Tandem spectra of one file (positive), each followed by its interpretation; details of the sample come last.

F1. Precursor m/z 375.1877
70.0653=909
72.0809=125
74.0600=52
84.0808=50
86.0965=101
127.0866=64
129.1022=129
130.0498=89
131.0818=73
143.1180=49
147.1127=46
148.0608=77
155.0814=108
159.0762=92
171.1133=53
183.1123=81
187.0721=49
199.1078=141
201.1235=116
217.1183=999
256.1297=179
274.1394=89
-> C15H27N4O7+; most likely C15H26N4O7 as [M+H]+. No structure assigned. Likely class: Polypeptides. Eluted at 47 s.
Fragment ions: 274.1394 = C11H20N3O5+ (C4H7NO2 lost); 256.1297 = C11H18N3O4+ (C4H9NO3 lost); 217.1183 = C9H17N2O4+ (C6H10N2O3 lost); 201.1235 = C9H17N2O3+ (C6H10N2O4 lost); 199.1078 = C9H15N2O3+ (C6H12N2O4 lost); 187.0721 = C7H11N2O4+ (C8H16N2O3 lost); 183.1123 = C9H15N2O2+ (C6H12N2O5 lost); 171.1133 = C8H15N2O2+; 159.0762 = C6H11N2O3+; 155.0814 = C7H11N2O2+; 148.0608 = C5H10NO4+; 147.1127 = C6H15N2O2+; 143.1180 = C7H15N2O+; 131.0818 = C5H11N2O2+; 130.0498 = C5H8NO3+; 129.1022 = C6H13N2O+; 127.0866 = C6H11N2O+; 86.0965 = C5H12N+; 84.0808 = C5H10N+; 74.0600 = C3H8NO+; 72.0809 = C4H10N+; 70.0653 = C4H8N+

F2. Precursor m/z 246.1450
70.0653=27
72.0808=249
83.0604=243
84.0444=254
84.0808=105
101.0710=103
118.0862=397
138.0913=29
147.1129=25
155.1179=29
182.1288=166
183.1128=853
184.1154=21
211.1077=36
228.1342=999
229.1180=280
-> C10H20N3O4+; most likely C10H19N3O4 as [M+H]+. No structure assigned. Likely class: Carboxylic acids and derivatives. Eluted at 49 s.
Ranked candidates for C10H19N3O4 [M+H]+: 44% Glutaminyl-Valine, CC(C)C(NC(=O)C(N)CCC(N)=O)C(=O)O; 56% none of these
Fragment ions: 229.1180 = C10H17N2O4+ (NH3 lost); 228.1342 = C10H18N3O3+ (H2O lost); 183.1128 = C9H15N2O2+ (CH5NO2 lost); 182.1288 = C9H16N3O+ (CH2O2 + H2O lost); 118.0862 = C5H12NO2+ (C5H8N2O2 lost); 101.0710 = C4H9N2O+ (C6H11NO3 lost); 84.0808 = C5H10N+ (C5H10N2O4 lost); 84.0444 = C4H6NO+ (C6H14N2O3 lost); 83.0604 = C4H7N2+ (C6H13NO4 lost); 72.0808 = C4H10N+ (C6H10N2O4 lost)

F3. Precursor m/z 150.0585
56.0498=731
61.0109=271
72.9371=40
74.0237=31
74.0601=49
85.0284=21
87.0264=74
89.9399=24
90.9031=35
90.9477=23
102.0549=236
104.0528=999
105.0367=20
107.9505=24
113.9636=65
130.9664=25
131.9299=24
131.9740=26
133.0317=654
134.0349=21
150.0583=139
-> Neutral formula C5H11NO2S ([M+H]+); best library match Methionine, SMILES CSCCC(N)C(=O)O. No standard was run, so an isomer is possible. Belongs to Organic acids and derivatives / Carboxylic acids and derivatives. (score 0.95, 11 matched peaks). Eluted at 50 s.
Fragment ions: 150.0583 = C5H12NO2S+ (precursor); 133.0317 = C5H9O2S+ (NH3 lost); 105.0367 = C4H9OS+ (CH3NO lost); 104.0528 = C4H10NS+ (CH2O2 lost); 102.0549 = C4H8NO2+ (CH4S lost); 87.0264 = C4H7S+ (CH5NO2 lost); 85.0284 = C4H5O2+ (CH7NS lost); 74.0601 = C3H8NO+ (C2H4OS lost); 74.0237 = C2H4NO2+ (C3H8S lost); 61.0109 = C2H5S+ (C3H7NO2 lost); 56.0498 = C3H6N+ (C2H6O2S lost)

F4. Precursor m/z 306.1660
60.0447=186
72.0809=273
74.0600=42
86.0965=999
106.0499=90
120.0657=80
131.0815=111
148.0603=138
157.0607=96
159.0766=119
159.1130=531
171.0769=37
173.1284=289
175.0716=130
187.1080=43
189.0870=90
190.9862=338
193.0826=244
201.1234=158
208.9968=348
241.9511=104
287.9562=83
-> C12H24N3O6+; most likely C12H23N3O6 as [M+H]+. No structure assigned. Eluted at 50 s.
Fragment ions: 201.1234 = C9H17N2O3+ (C3H7NO3 lost); 193.0826 = C6H13N2O5+ (C6H11NO lost); 189.0870 = C7H13N2O4+ (C5H11NO2 lost); 187.1080 = C8H15N2O3+ (C4H9NO3 lost); 175.0716 = C6H11N2O4+ (C6H13NO2 lost); 173.1284 = C8H17N2O2+ (C4H7NO4 lost); 159.1130 = C7H15N2O2+ (C5H9NO4 lost); 159.0766 = C6H11N2O3+ (C6H13NO3 lost); 157.0607 = C6H9N2O3+ (C6H15NO3 lost); 148.0603 = C5H10NO4+ (C7H14N2O2 lost); 131.0815 = C5H11N2O2+ (C7H13NO4 lost); 120.0657 = C4H10NO3+ (C8H14N2O3 lost); 106.0499 = C3H8NO3+; 86.0965 = C5H12N+; 74.0600 = C3H8NO+; 72.0809 = C4H10N+; 60.0447 = C2H6NO+

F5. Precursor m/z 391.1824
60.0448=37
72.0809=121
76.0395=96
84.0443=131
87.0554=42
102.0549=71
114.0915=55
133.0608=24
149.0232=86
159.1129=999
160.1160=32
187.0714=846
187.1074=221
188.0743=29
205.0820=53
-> C15H27N4O8+; most likely C15H26N4O8 as [M+H]+. No structure assigned. Likely class: Polypeptides. Eluted at 51 s.
Ranked candidates for C15H26N4O8 [M+H]+: 18% CC(C)C(NC(=O)C(N)CO)C(=O)NC(CCC(=O)O)C(=O)NCC(=O)O (in silico); 3% AS-I toxin, CC(C)C(NC(=O)C(N)CO)C(=O)NCC(=O)NC(CCC(=O)O)C(=O)O; 79% none of these
Fragment ions: 205.0820 = C7H13N2O5+ (C8H14N2O3 lost); 187.1074 = C8H15N2O3+; 187.0714 = C7H11N2O4+; 159.1129 = C7H15N2O2+; 149.0232 = C8H5O3+; 114.0915 = C6H12NO+; 102.0549 = C4H8NO2+; 87.0554 = C3H7N2O+; 84.0443 = C4H6NO+; 76.0395 = C2H6NO2+; 72.0809 = C4H10N+

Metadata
Organism listed for the study: Mammalia
Acquired on: Q Exactive
Method: LC-MS/MS, Q Exactive, DDA
Extract: 50% methanol
Material: in vitro digested food
Dataset: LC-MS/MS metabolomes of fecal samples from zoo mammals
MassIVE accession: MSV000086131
